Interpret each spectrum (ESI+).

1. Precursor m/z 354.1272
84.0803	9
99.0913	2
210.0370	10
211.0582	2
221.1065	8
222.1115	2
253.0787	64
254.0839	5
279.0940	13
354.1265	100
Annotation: C19H20N3O2S+; most likely C19H19N3O2S as [M+H]+. No structure assigned. Estimated probability 0.98.
Possible structures for C19H19N3O2S [M+H]+ (probability): 0.20 O=C(O)CN1CCN(C2=Nc3ccccc3Sc3ccccc32)CC1 (in silico) | 0.80 none of these
Fragment ions: 84.0803: C5H10N+ | 210.0370: C13H8NS+ (C6H12N2O2 lost) | 221.1065: C15H13N2+ (C4H7NO2S lost) | 253.0787: C15H13N2S+ (C4H7NO2 lost) | 279.0940: C17H15N2S+ (C2H5NO2 lost) | 354.1265: C19H20N3O2S+ precursor

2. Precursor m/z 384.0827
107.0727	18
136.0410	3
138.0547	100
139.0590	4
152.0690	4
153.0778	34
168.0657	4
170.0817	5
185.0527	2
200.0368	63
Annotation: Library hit: Pantoprazole; C16H15F2N3O4S; [M+H]+; COc1ccnc(CS(=O)c2nc3ccc(OC(F)F)cc3[nH]2)c1OC. (Benzimidazoles). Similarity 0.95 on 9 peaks.
Fragment ions: 107.0727: C7H9N+• | 138.0547: C7H8NO2+ | 153.0778: C8H11NO2+• | 185.0527: C8H7F2N2O+ (C8H9NO3S lost) | 200.0368: C8H10NO3S+ (C8H6F2N2O lost)

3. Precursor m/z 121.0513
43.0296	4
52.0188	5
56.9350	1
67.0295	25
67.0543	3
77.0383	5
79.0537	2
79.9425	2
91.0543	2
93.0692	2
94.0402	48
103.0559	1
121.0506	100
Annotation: Level 2: Purine | C5H4N4 | [M+H]+ | c12ncncc1nc[nH]2. (Organoheterocyclic compounds > Imidazopyrimidines). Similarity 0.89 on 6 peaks.
Fragment ions: 52.0188: C3H2N+ (C2H3N3 lost) | 67.0295: C3H3N2+ (C2H2N2 lost) | 94.0402: C4H4N3+ (HCN lost) | 121.0506: C5H5N4+ precursor

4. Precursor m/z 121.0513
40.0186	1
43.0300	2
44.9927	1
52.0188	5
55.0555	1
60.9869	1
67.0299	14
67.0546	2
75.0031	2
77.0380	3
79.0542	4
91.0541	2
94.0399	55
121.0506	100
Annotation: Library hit: Purine; C5H4N4; [M+H]+; c1ncc2nc[nH]c2n1. Class: Organoheterocyclic compounds > Imidazopyrimidines. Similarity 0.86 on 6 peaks.
Fragment ions: 40.0186: C2H2N+ (C3H3N3 lost) | 52.0188: C3H2N+ (C2H3N3 lost) | 67.0299: C3H3N2+ (C2H2N2 lost) | 94.0399: C4H4N3+ (HCN lost) | 121.0506: C5H5N4+ precursor

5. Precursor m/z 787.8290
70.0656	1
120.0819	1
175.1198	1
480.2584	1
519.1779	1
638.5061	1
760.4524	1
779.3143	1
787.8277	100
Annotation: Unknown.

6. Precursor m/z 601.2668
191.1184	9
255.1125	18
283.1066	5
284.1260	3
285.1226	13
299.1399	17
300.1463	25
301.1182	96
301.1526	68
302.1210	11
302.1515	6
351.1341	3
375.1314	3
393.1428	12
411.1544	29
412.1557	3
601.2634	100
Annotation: C33H37N4O7+; most likely C33H36N4O7 as [M+H]+. No structure assigned. Estimated probability 0.94.
Fragment ions: 191.1184: C11H15N2O+ | 255.1125: C15H15N2O2+ | 283.1066: C16H15N2O3+ | 285.1226: C16H17N2O3+ | 300.1463: C17H20N2O3+• | 301.1182: C16H17N2O4+ | 301.1526: C14H23NO6+• | 393.1428: C22H21N2O5+ | 411.1544: C22H23N2O6+ (C11H14N2O lost) | 601.2634: C33H37N4O7+ precursor

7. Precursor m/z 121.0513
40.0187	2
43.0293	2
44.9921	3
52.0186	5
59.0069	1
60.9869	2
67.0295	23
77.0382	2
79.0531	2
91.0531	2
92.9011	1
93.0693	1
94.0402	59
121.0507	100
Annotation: Putatively Purine (C5H4N4, [M+H]+): c1ncc2nc[nH]c2n1. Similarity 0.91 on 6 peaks.
Fragment ions: 40.0187: C2H2N+ (C3H3N3 lost) | 52.0186: C3H2N+ (C2H3N3 lost) | 67.0295: C3H3N2+ (C2H2N2 lost) | 94.0402: C4H4N3+ (HCN lost) | 121.0507: C5H5N4+ precursor

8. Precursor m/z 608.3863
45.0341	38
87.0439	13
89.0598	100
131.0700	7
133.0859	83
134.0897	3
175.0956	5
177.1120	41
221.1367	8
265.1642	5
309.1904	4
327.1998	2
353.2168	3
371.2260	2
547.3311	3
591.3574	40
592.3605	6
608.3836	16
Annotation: [M+NH4]+ of C26H54O14. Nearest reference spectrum HO-PEG13-OH, OCCOCCOCCOCCOCCOCCOCCOCCOCCOCCOCCOCCOCCO; the fit is partial, so an isomer is as likely. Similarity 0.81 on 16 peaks.
Fragment ions: 87.0439: C4H7O2+ | 89.0598: C4H9O2+ | 133.0859: C6H13O3+ | 177.1120: C8H17O4+ | 265.1642: C12H25O6+ | 309.1904: C14H29O7+ | 608.3836: C26H58NO14+ precursor

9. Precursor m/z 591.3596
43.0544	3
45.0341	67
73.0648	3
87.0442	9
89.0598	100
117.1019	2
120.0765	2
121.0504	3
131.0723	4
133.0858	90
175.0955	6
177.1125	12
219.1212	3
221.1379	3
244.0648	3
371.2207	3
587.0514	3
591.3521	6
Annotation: HO-PEG13-OH, OCCOCCOCCOCCOCCOCCOCCOCCOCCOCCOCCOCCOCCO; C26H54O14, [M+H]+. No standard was run. Likely class: Organooxygen compounds. Estimated probability 0.92.
Possible structures for C26H54O14 [M+H]+ (probability): 0.92 HO-PEG13-OH, OCCOCCOCCOCCOCCOCCOCCOCCOCCOCCOCCOCCOCCO | 0.08 none of these
Fragment ions: 45.0341: C2H5O+ | 87.0442: C4H7O2+ | 89.0598: C4H9O2+ | 133.0858: C6H13O3+ | 175.0955: C8H15O4+ | 177.1125: C8H17O4+ | 591.3521: C26H55O14+ precursor

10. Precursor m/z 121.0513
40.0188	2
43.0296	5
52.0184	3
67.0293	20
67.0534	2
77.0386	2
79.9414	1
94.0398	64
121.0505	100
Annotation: Purine, C5H4N4, [M+H]+, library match (level 2). SMILES c1ncc2nc[nH]c2n1. Class: Organoheterocyclic compounds > Imidazopyrimidines. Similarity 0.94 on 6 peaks.
Fragment ions: 40.0188: C2H2N+ (C3H3N3 lost) | 52.0184: C3H2N+ (C2H3N3 lost) | 67.0293: C3H3N2+ (C2H2N2 lost) | 94.0398: C4H4N3+ (HCN lost) | 121.0505: C5H5N4+ precursor

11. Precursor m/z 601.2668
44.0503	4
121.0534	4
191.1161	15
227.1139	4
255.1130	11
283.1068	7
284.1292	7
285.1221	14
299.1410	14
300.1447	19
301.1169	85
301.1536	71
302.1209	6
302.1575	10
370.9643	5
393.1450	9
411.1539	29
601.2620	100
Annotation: C33H37N4O7+; most likely C33H36N4O7 as [M+H]+. No structure assigned. Likely class: Tetrapyrroles and derivatives. Estimated probability 0.92.
Fragment ions: 44.0503: C2H6N+ | 227.1139: C9H15N4O3+ | 255.1130: C15H15N2O2+ | 283.1068: C16H15N2O3+ | 285.1221: C16H17N2O3+ | 299.1410: C20H17N3+• | 300.1447: C14H22NO6+ | 301.1169: C16H17N2O4+ | 301.1536: C17H21N2O3+ | 393.1450: C22H21N2O5+ | 411.1539: C22H23N2O6+ (C11H14N2O lost) | 601.2620: C33H37N4O7+ precursor

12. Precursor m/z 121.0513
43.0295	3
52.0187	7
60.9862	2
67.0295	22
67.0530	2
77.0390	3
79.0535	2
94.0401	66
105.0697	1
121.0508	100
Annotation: [M+H]+ of Purine (C5H4N4); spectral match. c1ncc2nc[nH]c2n1. Class: Organoheterocyclic compounds > Imidazopyrimidines. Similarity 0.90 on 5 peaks.
Fragment ions: 52.0187: C3H2N+ (C2H3N3 lost) | 67.0295: C3H3N2+ (C2H2N2 lost) | 94.0401: C4H4N3+ (HCN lost) | 121.0508: C5H5N4+ precursor

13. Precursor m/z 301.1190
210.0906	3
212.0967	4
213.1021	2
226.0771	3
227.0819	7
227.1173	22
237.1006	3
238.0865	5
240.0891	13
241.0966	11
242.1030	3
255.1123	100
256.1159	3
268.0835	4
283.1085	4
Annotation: Ion formula C16H17N2O4+; adduct and structure open. Estimated probability 1.00.
Fragment ions: 227.0819: C13H11N2O2+ (C3H6O2 lost) | 227.1173: C14H15N2O+ (C2H2O3 lost) | 238.0865: C15H12NO2+ (CH5NO2 lost) | 240.0891: C14H12N2O2+• | 241.0966: C14H13N2O2+ (C2H4O2 lost) | 255.1123: C15H15N2O2+ (CH2O2 lost) | 283.1085: C16H15N2O3+ (H2O lost)

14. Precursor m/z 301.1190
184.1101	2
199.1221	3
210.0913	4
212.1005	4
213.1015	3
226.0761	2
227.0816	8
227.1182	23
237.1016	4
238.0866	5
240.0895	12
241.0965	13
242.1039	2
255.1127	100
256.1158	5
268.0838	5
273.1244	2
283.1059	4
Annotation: C16H17N2O4+; most likely C16H16N2O4 as [M+H]+. No structure assigned. Estimated probability 0.82.
Possible structures for C16H16N2O4 [M+H]+ (probability): 0.05 C=CC1=C(C)C(=CC2=C(C)C(=CCC(=O)O)C(=O)N2)NC1=O (in silico) | 0.05 C=CC1=C(C)C(=O)NC1=CC1=C(C)C(=CCC(=O)O)C(=O)N1 (in silico) | 0.90 none of these
Fragment ions: 210.0913: C14H12NO+ (C2H5NO3 lost) | 227.0816: C13H11N2O2+ (C3H6O2 lost) | 227.1182: C14H15N2O+ (C2H2O3 lost) | 238.0866: C15H12NO2+ (CH5NO2 lost) | 240.0895: C14H12N2O2+• | 241.0965: C14H13N2O2+ (C2H4O2 lost) | 255.1127: C15H15N2O2+ (CH2O2 lost)

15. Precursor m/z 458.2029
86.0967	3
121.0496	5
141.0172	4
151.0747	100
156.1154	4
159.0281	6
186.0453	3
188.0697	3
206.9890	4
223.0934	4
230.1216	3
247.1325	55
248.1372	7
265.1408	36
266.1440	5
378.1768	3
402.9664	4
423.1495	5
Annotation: C21H32NO10+; most likely C21H28O10 as [M+NH4]+. No structure assigned. Likely class: Organooxygen compounds. Estimated probability 0.96.
Possible structures for C21H28O10 [M+NH4]+ (probability): 0.45 gamma-CEHC glucuronide, Cc1c(OC2OC(C(=O)O)C(O)C(O)C2O)cc2c(c1C)OC(C)(CCC(=O)O)CC2 | 0.55 none of these
Fragment ions: 121.0496: C4H9O4+ | 141.0172: C6H5O4+ | 151.0747: C9H11O2+ | 159.0281: C6H7O5+ | 247.1325: C15H19O3+

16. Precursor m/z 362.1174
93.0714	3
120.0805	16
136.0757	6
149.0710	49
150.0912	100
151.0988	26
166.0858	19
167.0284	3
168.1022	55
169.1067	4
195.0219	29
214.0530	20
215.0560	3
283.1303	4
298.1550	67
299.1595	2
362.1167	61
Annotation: [M+H]+ of C17H19N3O4S. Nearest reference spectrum Omeprazole sulfone, COc1ccc2[nH]c(S(=O)(=O)Cc3ncc(C)c(OC)c3C)nc2c1; the fit is partial, so an isomer is as likely. Belongs to Organoheterocyclic compounds / Benzimidazoles. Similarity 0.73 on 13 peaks.
Fragment ions: 120.0805: C8H10N+ | 136.0757: C8H10NO+ | 149.0710: C8H9N2O+ | 150.0912: C9H12NO+ | 151.0988: C9H13NO+• | 166.0858: C9H12NO2+ (C8H8N2O2S lost) | 168.1022: C9H14NO2+ (C8H6N2O2S lost) | 214.0530: C9H12NO3S+ (C8H8N2O lost) | 298.1550: C17H20N3O2+ (O2S lost) | 362.1167: C17H20N3O4S+ precursor

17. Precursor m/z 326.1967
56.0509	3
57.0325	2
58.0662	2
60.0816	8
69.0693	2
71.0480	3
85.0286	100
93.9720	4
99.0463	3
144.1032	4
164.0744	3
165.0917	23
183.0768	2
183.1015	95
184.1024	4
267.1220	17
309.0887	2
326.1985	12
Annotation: acylcarnitine; CAR 10:3;O; C17H27NO5; [M+H]+. Only the carbons, unsaturation and extra oxygens of the chain are known.
Fragment ions: 60.0816: C3H10N+ | 85.0286: C4H5O2+ | 165.0917: C10H13O2+ (C7H15NO3 lost) | 183.1015: C10H15O3+ (C7H13NO2 lost) | 267.1220: C14H19O5+ (C3H9N lost) | 326.1985: C17H28NO5+ precursor

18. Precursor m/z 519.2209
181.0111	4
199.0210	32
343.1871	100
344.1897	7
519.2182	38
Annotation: C25H36NaO10+; most likely C25H36O10 as [M+Na]+. No structure assigned. Estimated probability 0.93.
Fragment ions: 199.0210: C6H8NaO6+ | 343.1871: C19H28NaO4+ (C6H8O6 lost) | 519.2182: C25H36NaO10+ precursor

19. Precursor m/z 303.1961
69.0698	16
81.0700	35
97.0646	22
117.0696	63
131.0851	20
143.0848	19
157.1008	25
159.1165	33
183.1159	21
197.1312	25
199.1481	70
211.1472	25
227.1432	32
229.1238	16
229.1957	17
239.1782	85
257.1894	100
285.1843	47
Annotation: Ion formula C19H27O3+; adduct and structure open. Estimated probability 1.00.
Fragment ions: 69.0698: C5H9+ | 81.0700: C6H9+ | 97.0646: C6H9O+ | 117.0696: C9H9+ (C10H18O3 lost) | 131.0851: C10H11+ (C9H16O3 lost) | 143.0848: C11H11+ (C8H16O3 lost) | 157.1008: C12H13+ (C7H14O3 lost) | 159.1165: C12H15+ (C7H12O3 lost) | 183.1159: C14H15+ (C5H12O3 lost) | 199.1481: C15H19+ (C4H8O3 lost) | 211.1472: C16H19+ (C3H8O3 lost) | 227.1432: C16H19O+ (C3H8O2 lost) | 229.1957: C17H25+ (C2H2O3 lost) | 239.1782: C18H23+ (CH2O2 + H2O lost) | 257.1894: C18H25O+ (CH2O2 lost) | 285.1843: C19H25O2+ (H2O lost)

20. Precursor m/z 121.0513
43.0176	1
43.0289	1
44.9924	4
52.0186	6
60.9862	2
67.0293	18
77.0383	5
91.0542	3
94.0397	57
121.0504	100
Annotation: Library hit: Purine; C5H4N4; [M+H]+; c1ncc2nc[nH]c2n1. Stereochemistry is not determined. Belongs to Imidazopyrimidines. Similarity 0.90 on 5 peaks.
Fragment ions: 52.0186: C3H2N+ (C2H3N3 lost) | 67.0293: C3H3N2+ (C2H2N2 lost) | 94.0397: C4H4N3+ (HCN lost) | 121.0504: C5H5N4+ precursor

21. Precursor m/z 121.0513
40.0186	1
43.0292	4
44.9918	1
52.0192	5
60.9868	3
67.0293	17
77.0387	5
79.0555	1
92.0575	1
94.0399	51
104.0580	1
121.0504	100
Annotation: Level 2: Purine | C5H4N4 | [M+H]+ | c1ncc2nc[nH]c2n1. (Imidazopyrimidines). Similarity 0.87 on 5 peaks.
Fragment ions: 40.0186: C2H2N+ (C3H3N3 lost) | 67.0293: C3H3N2+ (C2H2N2 lost) | 94.0399: C4H4N3+ (HCN lost) | 121.0504: C5H5N4+ precursor

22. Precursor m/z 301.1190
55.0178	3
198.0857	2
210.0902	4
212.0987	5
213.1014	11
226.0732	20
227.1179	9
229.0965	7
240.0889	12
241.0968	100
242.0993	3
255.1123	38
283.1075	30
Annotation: C16H17N2O4+; most likely C16H16N2O4 as [M+H]+. No structure assigned. Estimated probability 0.91.
Possible structures for C16H16N2O4 [M+H]+ (probability): 0.16 C=CC1=C(C)C(=CC2=NC(=O)C(CCC(=O)O)=C2C)NC1=O | 0.84 none of these
Fragment ions: 213.1014: C13H13N2O+ (C3H4O3 lost) | 226.0732: C13H10N2O2+• | 227.1179: C14H15N2O+ (C2H2O3 lost) | 229.0965: C13H13N2O2+ (C3H4O2 lost) | 240.0889: C14H12N2O2+• | 241.0968: C14H13N2O2+ (C2H4O2 lost) | 255.1123: C15H15N2O2+ (CH2O2 lost) | 283.1075: C16H15N2O3+ (H2O lost)

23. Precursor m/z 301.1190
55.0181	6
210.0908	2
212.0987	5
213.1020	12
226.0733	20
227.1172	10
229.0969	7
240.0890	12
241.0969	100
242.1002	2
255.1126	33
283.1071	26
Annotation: C16H17N2O4+; most likely C16H16N2O4 as [M+H]+. No structure assigned. Estimated probability 0.92.
Possible structures for C16H16N2O4 [M+H]+ (probability): 0.16 C=CC1=C(C)C(=CC2=NC(=O)C(CCC(=O)O)=C2C)NC1=O | 0.84 none of these
Fragment ions: 55.0181: C3H3O+ | 213.1020: C13H13N2O+ (C3H4O3 lost) | 226.0733: C13H10N2O2+• | 227.1172: C14H15N2O+ (C2H2O3 lost) | 229.0969: C13H13N2O2+ (C3H4O2 lost) | 240.0890: C14H12N2O2+• | 241.0969: C14H13N2O2+ (C2H4O2 lost) | 255.1126: C15H15N2O2+ (CH2O2 lost) | 283.1071: C16H15N2O3+ (H2O lost)

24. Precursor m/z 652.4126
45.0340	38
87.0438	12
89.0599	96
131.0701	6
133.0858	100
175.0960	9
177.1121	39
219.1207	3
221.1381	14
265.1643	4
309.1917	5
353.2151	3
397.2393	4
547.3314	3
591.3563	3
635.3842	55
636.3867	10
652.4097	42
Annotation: Formula C28H58O15, ion [M+NH4]+. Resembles HO-PEG14-OH (OCCOCCOCCOCCOCCOCCOCCOCCOCCOCCOCCOCCOCCOCCO) but not peak for peak; possibly an isomer. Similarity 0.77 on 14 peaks.
Fragment ions: 87.0438: C4H7O2+ | 89.0599: C4H9O2+ | 131.0701: C6H11O3+ | 133.0858: C6H13O3+ | 175.0960: C8H15O4+ | 177.1121: C8H17O4+ | 221.1381: C10H21O5+ | 652.4097: C28H62NO15+ precursor

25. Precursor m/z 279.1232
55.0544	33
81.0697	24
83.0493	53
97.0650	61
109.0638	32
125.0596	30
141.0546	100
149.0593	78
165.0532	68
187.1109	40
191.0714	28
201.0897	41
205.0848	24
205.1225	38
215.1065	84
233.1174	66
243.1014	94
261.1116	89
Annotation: Ion formula C15H19O5+; adduct and structure open. Estimated probability 1.00.
Fragment ions: 55.0544: C4H7+ | 81.0697: C6H9+ (C9H10O5 lost) | 83.0493: C5H7O+ (C10H12O4 lost) | 97.0650: C6H9O+ (C9H10O4 lost) | 109.0638: C7H9O+ (C8H10O4 lost) | 125.0596: C7H9O2+ (C8H10O3 lost) | 141.0546: C7H9O3+ (C8H10O2 lost) | 149.0593: C9H9O2+ (C6H10O3 lost) | 187.1109: C13H15O+ (C2H4O4 lost) | 205.0848: C12H13O3+ (C3H6O2 lost) | 205.1225: C13H17O2+ (C2H2O3 lost) | 215.1065: C14H15O2+ (CH2O2 + H2O lost) | 233.1174: C14H17O3+ (CH2O2 lost) | 243.1014: C15H15O3+ (2 H2O lost) | 261.1116: C15H17O4+ (H2O lost)

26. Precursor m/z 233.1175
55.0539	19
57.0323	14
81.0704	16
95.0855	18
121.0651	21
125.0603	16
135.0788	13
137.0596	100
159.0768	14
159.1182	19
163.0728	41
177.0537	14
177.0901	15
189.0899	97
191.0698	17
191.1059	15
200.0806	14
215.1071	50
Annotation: Ion formula C14H17O3+; adduct and structure open. Estimated probability 1.00.
Possible structures for C14H18O4 [M+H-H2O]+ (probability): 0.17 delta-CEHC, Cc1cc(O)cc2c1OC(C)(CCC(=O)O)CC2 | 0.83 none of these
Fragment ions: 55.0539: C4H7+ (C10H10O3 lost) | 81.0704: C6H9+ (C8H8O3 lost) | 95.0855: C7H11+ (C7H6O3 lost) | 121.0651: C8H9O+ (C6H8O2 lost) | 125.0603: C7H9O2+ (C7H8O lost) | 137.0596: C8H9O2+ (C6H8O lost) | 177.0537: C10H9O3+ (C4H8 lost) | 177.0901: C11H13O2+ (C3H4O lost) | 189.0899: C12H13O2+ (C2H4O lost) | 191.0698: C11H11O3+ (C3H6 lost) | 191.1059: C12H15O2+ (C2H2O lost) | 215.1071: C14H15O2+ (H2O lost)

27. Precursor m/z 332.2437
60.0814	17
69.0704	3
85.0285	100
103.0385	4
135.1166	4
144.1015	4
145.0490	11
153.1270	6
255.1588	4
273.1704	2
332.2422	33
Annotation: [M+H]+ of CAR 10:0;O, C17H33NO5 (rule-based lipid annotation).
Fragment ions: 60.0814: C3H10N+ | 85.0285: C4H5O2+ | 135.1166: C10H15+ (C7H19NO5 lost) | 144.1015: C7H14NO2+ (C10H20O3 lost) | 145.0490: C6H9O4+ (C11H25NO lost) | 153.1270: C10H17O+ (C7H17NO4 lost) | 332.2422: C17H34NO5+ precursor

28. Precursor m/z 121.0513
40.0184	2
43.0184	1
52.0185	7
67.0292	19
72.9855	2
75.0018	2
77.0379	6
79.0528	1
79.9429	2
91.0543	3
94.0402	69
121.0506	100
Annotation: [M+H]+, C5H4N4, n1cncc2nc[nH]c12, Purine [level 2]. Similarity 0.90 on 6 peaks.
Fragment ions: 40.0184: C2H2N+ (C3H3N3 lost) | 52.0185: C3H2N+ (C2H3N3 lost) | 67.0292: C3H3N2+ (C2H2N2 lost) | 94.0402: C4H4N3+ (HCN lost) | 121.0506: C5H5N4+ precursor

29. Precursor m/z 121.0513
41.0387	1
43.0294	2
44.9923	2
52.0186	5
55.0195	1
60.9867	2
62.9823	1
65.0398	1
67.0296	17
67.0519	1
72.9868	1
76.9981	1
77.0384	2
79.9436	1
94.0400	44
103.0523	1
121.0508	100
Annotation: Putatively Purine (C5H4N4, [M+H]+): c12cncnc1[nH]cn2. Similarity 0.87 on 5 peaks.
Fragment ions: 52.0186: C3H2N+ (C2H3N3 lost) | 67.0296: C3H3N2+ (C2H2N2 lost) | 94.0400: C4H4N3+ (HCN lost) | 121.0508: C5H5N4+ precursor

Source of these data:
Species: Homo sapiens
MS platform: 6545 Q-TOF LC/MS
Dose: 30 uL injection
Project: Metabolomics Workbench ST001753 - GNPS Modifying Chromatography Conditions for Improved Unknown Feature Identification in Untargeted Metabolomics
